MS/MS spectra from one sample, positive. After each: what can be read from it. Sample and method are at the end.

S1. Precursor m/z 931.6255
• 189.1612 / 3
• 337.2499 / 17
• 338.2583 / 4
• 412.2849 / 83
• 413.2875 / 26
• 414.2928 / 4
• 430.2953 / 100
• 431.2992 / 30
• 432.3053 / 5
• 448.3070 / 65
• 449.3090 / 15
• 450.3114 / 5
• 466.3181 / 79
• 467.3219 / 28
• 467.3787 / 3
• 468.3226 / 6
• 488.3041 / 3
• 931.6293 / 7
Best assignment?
Fragment formulas: 448.3070 C26H42NO5+, 430.2953 C26H40NO4+, 412.2849 C26H38NO3+. Ion formula C52H87N2O12+; adduct and structure open. Class: Steroids and steroid derivatives. RT 5.1 min.

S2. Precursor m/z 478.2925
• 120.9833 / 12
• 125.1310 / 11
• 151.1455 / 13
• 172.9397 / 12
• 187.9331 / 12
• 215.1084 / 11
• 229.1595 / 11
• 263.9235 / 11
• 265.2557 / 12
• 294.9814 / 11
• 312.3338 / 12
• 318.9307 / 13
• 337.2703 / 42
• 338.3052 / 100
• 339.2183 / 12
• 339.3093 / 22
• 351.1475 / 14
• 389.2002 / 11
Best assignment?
Fragments: 338.3052 C21H40NO2+, 229.1595 C16H21O+. Lipid: LPE 18:2 (C23H44NO7P, [M+H]+). RT 6.4 min.

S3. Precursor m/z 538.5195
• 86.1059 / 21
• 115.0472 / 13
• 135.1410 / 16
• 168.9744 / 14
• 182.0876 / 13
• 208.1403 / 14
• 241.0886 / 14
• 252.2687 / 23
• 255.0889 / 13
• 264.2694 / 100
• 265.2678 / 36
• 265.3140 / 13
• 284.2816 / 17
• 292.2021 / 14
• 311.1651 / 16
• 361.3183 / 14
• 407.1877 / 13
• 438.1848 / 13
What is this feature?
Main product ions: 264.2694 C18H34N+, 252.2687 C17H34N+. [M+H]+ of Cer 18:1;O2/16:0, C34H67NO3 (rule-based lipid annotation). RT 6.4 min.

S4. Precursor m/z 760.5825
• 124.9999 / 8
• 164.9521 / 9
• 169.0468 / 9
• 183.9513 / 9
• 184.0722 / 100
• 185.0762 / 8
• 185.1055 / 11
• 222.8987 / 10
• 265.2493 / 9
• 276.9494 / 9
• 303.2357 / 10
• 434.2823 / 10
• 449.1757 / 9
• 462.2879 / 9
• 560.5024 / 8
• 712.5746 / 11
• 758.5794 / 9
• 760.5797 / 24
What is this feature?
Main product ions: 560.5024 C36H66NO3+, 124.9999 C2H6O4P+. Fragments are those of a phosphatidylcholine. Mass fits PC 34:1, C42H82NO8P, as [M+H]+. RT 6.9 min.

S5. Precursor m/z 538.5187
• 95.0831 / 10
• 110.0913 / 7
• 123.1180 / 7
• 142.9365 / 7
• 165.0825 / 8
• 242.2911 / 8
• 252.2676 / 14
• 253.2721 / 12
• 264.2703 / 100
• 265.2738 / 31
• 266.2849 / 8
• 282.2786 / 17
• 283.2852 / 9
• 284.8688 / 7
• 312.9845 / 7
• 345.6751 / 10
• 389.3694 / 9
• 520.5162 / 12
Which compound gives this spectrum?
Fragments: 282.2786 C18H36NO+, 266.2849 C18H36N+, 252.2676 C17H34N+. Cer 18:1;O2/16:0, C34H67NO3, [M+H]+; ceramide by its class-specific fragments. RT 7.0 min.

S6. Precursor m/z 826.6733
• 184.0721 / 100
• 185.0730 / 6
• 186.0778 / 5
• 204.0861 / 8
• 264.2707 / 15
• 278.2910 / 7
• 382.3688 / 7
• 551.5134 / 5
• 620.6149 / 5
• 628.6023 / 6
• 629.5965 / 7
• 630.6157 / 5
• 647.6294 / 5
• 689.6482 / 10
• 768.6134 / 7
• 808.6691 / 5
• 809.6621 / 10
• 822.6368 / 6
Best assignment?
Assigned ions: 629.5965 C39H82O3P+, 382.3688 C24H48NO2+. ether phosphatidylcholine; PC O-40:3; C48H92NO7P; [M+H]+. RT 8.4 min.

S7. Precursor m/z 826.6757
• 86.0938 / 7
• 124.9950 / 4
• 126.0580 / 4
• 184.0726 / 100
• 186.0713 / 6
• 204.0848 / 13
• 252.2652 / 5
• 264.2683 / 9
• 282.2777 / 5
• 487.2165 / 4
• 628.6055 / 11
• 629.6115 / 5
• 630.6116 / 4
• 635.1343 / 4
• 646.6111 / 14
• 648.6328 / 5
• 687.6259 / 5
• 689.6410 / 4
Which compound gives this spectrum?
Unknown. RT 8.4 min.

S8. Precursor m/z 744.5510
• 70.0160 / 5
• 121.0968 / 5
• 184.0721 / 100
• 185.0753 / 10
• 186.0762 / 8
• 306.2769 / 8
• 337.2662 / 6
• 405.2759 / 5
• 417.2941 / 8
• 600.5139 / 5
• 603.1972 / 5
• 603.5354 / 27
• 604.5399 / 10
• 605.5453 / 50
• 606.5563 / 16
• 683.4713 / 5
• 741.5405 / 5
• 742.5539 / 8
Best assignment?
Ion formula C41H79NO8P+; adduct and structure open. Class: Glycerophospholipids. RT 8.5 min.

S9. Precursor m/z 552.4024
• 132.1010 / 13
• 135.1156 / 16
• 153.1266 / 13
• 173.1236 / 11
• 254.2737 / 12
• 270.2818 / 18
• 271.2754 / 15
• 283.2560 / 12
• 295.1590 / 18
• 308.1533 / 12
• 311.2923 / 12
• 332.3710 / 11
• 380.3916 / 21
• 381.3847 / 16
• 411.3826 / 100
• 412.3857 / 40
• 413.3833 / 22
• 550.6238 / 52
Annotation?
Assigned ions: 411.3826 C26H51O3+, 135.1156 C10H15+. Lipid: LPE 23:0 (C28H58NO7P, [M+H]+). RT 9.3 min.

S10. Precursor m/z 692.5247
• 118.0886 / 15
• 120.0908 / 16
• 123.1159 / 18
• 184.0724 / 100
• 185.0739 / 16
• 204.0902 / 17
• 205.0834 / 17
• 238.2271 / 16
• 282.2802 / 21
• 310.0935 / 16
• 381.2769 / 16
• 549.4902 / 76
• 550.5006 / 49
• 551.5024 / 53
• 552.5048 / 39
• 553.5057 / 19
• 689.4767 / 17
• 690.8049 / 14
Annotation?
Fragments: 551.5024 C35H67O4+, 549.4902 C35H65O4+. Ion formula C37H75NO8P+; adduct and structure open. Class: Glycerophospholipids. RT 9.4 min.

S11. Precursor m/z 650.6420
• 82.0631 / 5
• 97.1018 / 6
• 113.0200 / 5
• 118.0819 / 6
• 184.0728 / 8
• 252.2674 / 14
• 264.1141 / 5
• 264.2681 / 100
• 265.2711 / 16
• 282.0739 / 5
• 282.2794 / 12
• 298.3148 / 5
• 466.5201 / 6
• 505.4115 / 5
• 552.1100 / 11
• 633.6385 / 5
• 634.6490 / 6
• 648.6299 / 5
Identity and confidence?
Assigned ions: 264.2681 C18H34N+, 252.2674 C17H34N+. Cer 18:1;O2/24:0, C42H83NO3, [M+H]+; ceramide by its class-specific fragments. RT 9.5 min.

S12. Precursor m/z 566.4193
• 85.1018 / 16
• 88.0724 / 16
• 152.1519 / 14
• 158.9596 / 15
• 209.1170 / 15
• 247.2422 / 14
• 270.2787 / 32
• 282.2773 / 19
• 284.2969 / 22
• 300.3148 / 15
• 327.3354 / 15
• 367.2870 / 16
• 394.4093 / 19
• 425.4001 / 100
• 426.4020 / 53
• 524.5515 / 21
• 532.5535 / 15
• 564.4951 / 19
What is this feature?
Fragments: 425.4001 C27H53O3+, 282.2773 C18H36NO+, 270.2787 C17H36NO+, 85.1018 C6H13+. [M+H]+ of LPE 24:0, C29H60NO7P (rule-based lipid annotation). RT 9.8 min.

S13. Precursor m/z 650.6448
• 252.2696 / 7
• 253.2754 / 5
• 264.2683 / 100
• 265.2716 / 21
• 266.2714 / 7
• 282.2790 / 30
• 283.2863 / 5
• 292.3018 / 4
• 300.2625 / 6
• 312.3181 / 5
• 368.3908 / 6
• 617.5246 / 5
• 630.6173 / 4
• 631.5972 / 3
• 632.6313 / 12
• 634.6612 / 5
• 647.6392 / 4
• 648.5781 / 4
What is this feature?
[M+H]+ of Cer 18:1;O2/24:0, C42H83NO3 (rule-based lipid annotation). RT 10.0 min.

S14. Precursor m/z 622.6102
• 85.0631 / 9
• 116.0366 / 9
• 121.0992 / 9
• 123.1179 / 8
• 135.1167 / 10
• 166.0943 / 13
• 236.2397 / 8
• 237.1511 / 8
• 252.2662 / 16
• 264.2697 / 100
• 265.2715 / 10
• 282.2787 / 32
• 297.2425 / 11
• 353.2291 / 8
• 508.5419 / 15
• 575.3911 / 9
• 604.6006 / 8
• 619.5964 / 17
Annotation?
Fragments: 282.2787 C18H36NO+, 264.2697 C18H34N+. Cer 18:1;O2/22:0, C40H79NO3, [M+H]+; ceramide by its class-specific fragments. RT 10.1 min.

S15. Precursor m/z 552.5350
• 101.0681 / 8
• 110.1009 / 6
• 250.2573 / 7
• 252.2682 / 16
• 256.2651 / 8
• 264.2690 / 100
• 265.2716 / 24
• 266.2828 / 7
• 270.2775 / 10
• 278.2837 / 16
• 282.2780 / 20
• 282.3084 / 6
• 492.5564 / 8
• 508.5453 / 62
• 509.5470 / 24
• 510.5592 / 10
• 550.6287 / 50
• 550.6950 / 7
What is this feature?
Fragment formulas: 508.5453 C34H70NO+, 264.2690 C18H34N+. ceramide; Cer 18:1;O2/17:0; C35H69NO3; [M+H]+. RT 10.6 min.

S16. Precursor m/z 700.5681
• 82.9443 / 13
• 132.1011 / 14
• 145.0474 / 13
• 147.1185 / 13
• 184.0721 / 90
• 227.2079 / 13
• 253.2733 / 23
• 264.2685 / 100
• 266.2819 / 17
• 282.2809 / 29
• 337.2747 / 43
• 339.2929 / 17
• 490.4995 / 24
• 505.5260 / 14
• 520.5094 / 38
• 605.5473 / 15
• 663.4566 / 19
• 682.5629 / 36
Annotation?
Fragment formulas: 682.5629 C40H76NO7+, 520.5094 C34H66NO2+, 337.2747 C21H37O3+, 264.2685 C18H34N+. Fragments are those of a hexosylceramide. Mass fits HexCer 18:1;O2/16:0, C40H77NO8, as [M+H]+. RT 11.1 min.

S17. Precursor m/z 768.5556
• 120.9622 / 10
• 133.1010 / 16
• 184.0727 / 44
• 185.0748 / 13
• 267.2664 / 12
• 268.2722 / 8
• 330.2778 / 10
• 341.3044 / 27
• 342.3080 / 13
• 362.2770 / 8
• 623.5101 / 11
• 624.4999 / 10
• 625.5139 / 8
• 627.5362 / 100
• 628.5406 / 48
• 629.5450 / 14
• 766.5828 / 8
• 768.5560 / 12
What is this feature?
Main product ions: 627.5362 C41H71O4+, 341.3044 C21H41O3+, 133.1010 C10H13+. Ion formula C43H79NO8P+; adduct and structure open. Class: Glycerophospholipids. RT 12.1 min.

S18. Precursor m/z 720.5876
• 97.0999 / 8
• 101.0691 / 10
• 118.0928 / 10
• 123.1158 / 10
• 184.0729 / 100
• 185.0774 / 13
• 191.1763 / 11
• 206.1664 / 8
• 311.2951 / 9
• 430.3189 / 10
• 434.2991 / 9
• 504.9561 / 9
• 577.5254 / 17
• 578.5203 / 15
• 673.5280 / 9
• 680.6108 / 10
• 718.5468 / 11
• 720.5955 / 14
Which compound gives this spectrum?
Fragment formulas: 311.2951 C20H39O2+, 123.1158 C9H15+. Level 3: PC O-32:0 | C40H82NO7P | [M+H]+. Sum composition; the individual chains are not resolved. RT 12.2 min.

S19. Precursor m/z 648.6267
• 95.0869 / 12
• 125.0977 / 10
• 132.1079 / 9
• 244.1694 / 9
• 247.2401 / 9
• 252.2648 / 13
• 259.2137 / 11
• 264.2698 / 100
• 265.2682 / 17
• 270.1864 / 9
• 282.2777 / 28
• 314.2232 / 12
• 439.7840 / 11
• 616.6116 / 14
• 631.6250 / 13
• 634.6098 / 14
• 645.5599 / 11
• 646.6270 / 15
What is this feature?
Fragments: 634.6098 C41H80NO3+, 282.2777 C18H36NO+, 264.2698 C18H34N+. Head-group and chain ions give ceramide: Cer 18:1;O2/24:1, C42H81NO3, [M+H]+. RT 12.7 min.

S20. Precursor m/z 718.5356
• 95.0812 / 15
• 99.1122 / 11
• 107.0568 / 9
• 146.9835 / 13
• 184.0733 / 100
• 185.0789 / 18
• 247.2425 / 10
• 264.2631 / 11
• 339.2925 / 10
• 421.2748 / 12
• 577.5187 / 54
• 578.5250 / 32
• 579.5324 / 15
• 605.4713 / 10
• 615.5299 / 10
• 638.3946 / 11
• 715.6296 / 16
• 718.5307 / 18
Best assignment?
Assigned ions: 578.5250 C33H73NO4P+, 577.5187 C37H69O4+. Ion formula C39H77NO8P+; adduct and structure open. Class: Glycerophospholipids. RT 12.7 min.

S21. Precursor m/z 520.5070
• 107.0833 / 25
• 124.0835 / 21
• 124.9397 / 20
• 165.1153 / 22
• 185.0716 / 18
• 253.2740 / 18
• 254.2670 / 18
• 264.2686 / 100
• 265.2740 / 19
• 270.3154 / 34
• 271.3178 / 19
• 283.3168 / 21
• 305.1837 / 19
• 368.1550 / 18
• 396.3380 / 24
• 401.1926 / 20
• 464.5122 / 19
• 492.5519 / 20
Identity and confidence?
Main product ions: 270.3154 C18H40N+, 264.2686 C18H34N+. ceramide; Cer 18:1;O2/16:0; C34H67NO3; [M+H-H2O]+. RT 13.2 min.

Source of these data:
Species named by the depositors: Pseudomonas aeruginosa group
Instrument: maXis
Study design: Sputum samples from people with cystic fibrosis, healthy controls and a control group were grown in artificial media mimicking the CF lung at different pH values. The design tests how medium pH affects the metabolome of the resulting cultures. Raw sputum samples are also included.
Sample metadata: setting: pH 8.5; health: cystic fibrosis; material: sputum culture in artificial CF medium
Project: WinCF pH Experiments
Keywords: cystic fibrosis
MassIVE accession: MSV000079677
